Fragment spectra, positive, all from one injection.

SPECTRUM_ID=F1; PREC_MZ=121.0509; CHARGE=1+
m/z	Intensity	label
121.0505	1.00	C5H5N4+ (precursor)
94.0398	0.64	C4H4N3+ (loss of HCN)
67.0293	0.26	C3H3N2+ (loss of C2H2N2)
52.0185	0.05	C3H2N+ (loss of C2H3N3)
43.0292	0.02
40.0179	0.01	C2H2N+ (loss of C3H3N3)
93.9043	0.01
92.9001	0.01
END
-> Putatively Purine (C5H4N4, [M+H]+): c12ncncc1nc[nH]2.

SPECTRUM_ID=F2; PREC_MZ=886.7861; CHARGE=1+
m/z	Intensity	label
589.5176	1.00	C38H69O4+
886.7814	0.51	C56H104NO6+ (precursor)
599.5011	0.48	C39H67O4+
601.5175	0.32	C39H69O4+
587.5003	0.26	C38H67O4+
869.7551	0.21	C56H101O6+ (loss of NH3)
590.5200	0.15
600.5032	0.11
261.2211	0.07	C18H29O+
588.5059	0.07
END
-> Level 3: TG 53:4 | C56H100O6 | [M+NH4]+.

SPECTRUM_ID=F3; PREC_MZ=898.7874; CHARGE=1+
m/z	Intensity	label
898.7831	1.00	C57H104NO6+ (precursor)
601.5173	0.84	C39H69O4+
603.5337	0.67	C39H71O4+
599.5017	0.60	C39H67O4+
881.7566	0.50	C57H101O6+ (loss of NH3)
597.4864	0.38	C39H65O4+
625.5178	0.26	C41H69O4+
575.5003	0.25	C37H67O4+
261.2208	0.16	C18H29O+
549.4863	0.14	C35H65O4+
END
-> Lipid: TG 54:5 (C57H100O6, [M+NH4]+). Only the total of carbons and double bonds is known.

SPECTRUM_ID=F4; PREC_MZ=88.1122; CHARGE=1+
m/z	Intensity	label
46.0657	1.00	C2H8N+ (loss of C3H6)
43.0546	0.52	C3H7+ (loss of C2H7N)
41.0388	0.36	C3H5+ (loss of C2H9N)
44.0499	0.30	C2H6N+ (loss of C3H8)
58.0653	0.12	C3H8N+ (loss of C2H6)
55.9345	0.09
88.1121	0.09	C5H14N+ (precursor)
60.0810	0.08	C3H10N+ (loss of C2H4)
55.9572	0.07
59.9304	0.05
END
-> Best ion formula, uncertain: C5H14N+. Likely class: Organonitrogen compounds.

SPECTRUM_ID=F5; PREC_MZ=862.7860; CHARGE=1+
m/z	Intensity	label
862.7833	1.00	C54H104NO6+ (precursor)
589.5110	0.04
264.2437	0.03
575.5000	0.03
549.4760	0.03	C34H63NO4+•
261.2166	0.02
563.4537	0.02	C34H61NO5+•
567.5233	0.02
565.5025	0.02
564.4909	0.02
END
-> Formula only (level 4): ion C54H104NO6+; adduct uncertain.

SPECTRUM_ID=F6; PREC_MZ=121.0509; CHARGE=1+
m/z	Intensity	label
121.0507	1.00	C5H5N4+ (precursor)
94.0399	0.61	C4H4N3+ (loss of HCN)
67.0295	0.15	C3H3N2+ (loss of C2H2N2)
52.0183	0.04	C3H2N+ (loss of C2H3N3)
43.0291	0.04
77.0372	0.01
40.0189	0.01	C2H2N+ (loss of C3H3N3)
93.0675	0.01
93.0442	0.01
END
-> [M+H]+ of Purine (C5H4N4); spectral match. c1ncc2nc[nH]c2n1. Compound class: Organoheterocyclic compounds > Imidazopyrimidines.

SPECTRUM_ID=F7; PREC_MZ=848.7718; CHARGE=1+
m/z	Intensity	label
549.4884	1.00	C35H65O4+
575.5037	0.58	C37H67O4+
577.5195	0.41	C37H69O4+
848.7695	0.21	C53H102NO6+ (precursor)
603.5346	0.17	C39H71O4+
550.4910	0.12
576.5062	0.07
578.5215	0.06
604.5367	0.03
831.7421	0.02
END
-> triacylglycerol; TG 50:2; C53H98O6; [M+NH4]+.

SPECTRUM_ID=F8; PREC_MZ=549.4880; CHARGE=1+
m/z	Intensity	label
549.4863	1.00	C35H65O4+ (precursor)
71.0853	0.18	C5H11+
83.0856	0.18	C6H11+
57.0703	0.13	C4H9+
109.1007	0.12	C8H13+
123.1163	0.12	C9H15+
95.0854	0.10	C7H11+
85.1005	0.09	C6H13+
237.2215	0.07	C16H29O+
97.1003	0.06	C7H13+
END
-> Ion formula C35H65O4+; adduct and structure open.

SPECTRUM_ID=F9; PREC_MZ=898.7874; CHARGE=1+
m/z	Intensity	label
898.7847	1.00	C57H104NO6+ (precursor)
601.5188	0.76	C39H69O4+
603.5323	0.59	C39H71O4+
599.5018	0.59	C39H67O4+
881.7568	0.43	C57H101O6+ (loss of NH3)
597.4872	0.38	C39H65O4+
625.5165	0.29	C41H69O4+
575.5034	0.20	C37H67O4+
261.2208	0.19	C18H29O+
602.5201	0.14
END
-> triacylglycerol; TG 54:5; C57H100O6; [M+NH4]+. Sum composition; the individual chains are not resolved.

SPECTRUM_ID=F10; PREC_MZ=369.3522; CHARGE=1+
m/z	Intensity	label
369.3510	1.00	C27H45+ (precursor)
147.1168	0.96	C11H15+
109.1010	0.88	C8H13+
161.1327	0.70	C12H17+
95.0856	0.58	C7H11+
81.0699	0.52	C6H9+
135.1162	0.51	C10H15+
149.1320	0.36	C11H17+
83.0856	0.34	C6H11+
123.1163	0.33	C9H15+
END
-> Ion formula C27H45+; adduct and structure open.

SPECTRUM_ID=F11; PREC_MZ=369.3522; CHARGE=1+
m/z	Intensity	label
369.3515	1.00	C27H45+ (precursor)
147.1168	0.82	C11H15+
161.1328	0.61	C12H17+
95.0853	0.47	C7H11+
109.1011	0.47	C8H13+
135.1165	0.44	C10H15+
81.0700	0.43	C6H9+
175.1480	0.34	C13H19+
123.1170	0.28	C9H15+
149.1325	0.27	C11H17+
END
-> Ion formula C27H45+; adduct and structure open. Likely class: Steroids and steroid derivatives.

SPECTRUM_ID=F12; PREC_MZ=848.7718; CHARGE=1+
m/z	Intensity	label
549.4880	1.00	C35H65O4+
575.5032	0.59	C37H67O4+
577.5194	0.42	C37H69O4+
848.7693	0.21	C53H102NO6+ (precursor)
603.5339	0.17	C39H71O4+
550.4907	0.12
576.5061	0.08
578.5214	0.06
604.5358	0.03
831.7399	0.02
END
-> [M+NH4]+ of TG 50:2, C53H98O6 (rule-based lipid annotation).

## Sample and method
Organism: Homo sapiens
Mass spectrometer: 6545 Q-TOF LC/MS
Study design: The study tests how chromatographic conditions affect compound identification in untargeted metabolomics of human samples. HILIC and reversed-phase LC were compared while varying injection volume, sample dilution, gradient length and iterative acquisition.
Dose: 40 uL injection
Data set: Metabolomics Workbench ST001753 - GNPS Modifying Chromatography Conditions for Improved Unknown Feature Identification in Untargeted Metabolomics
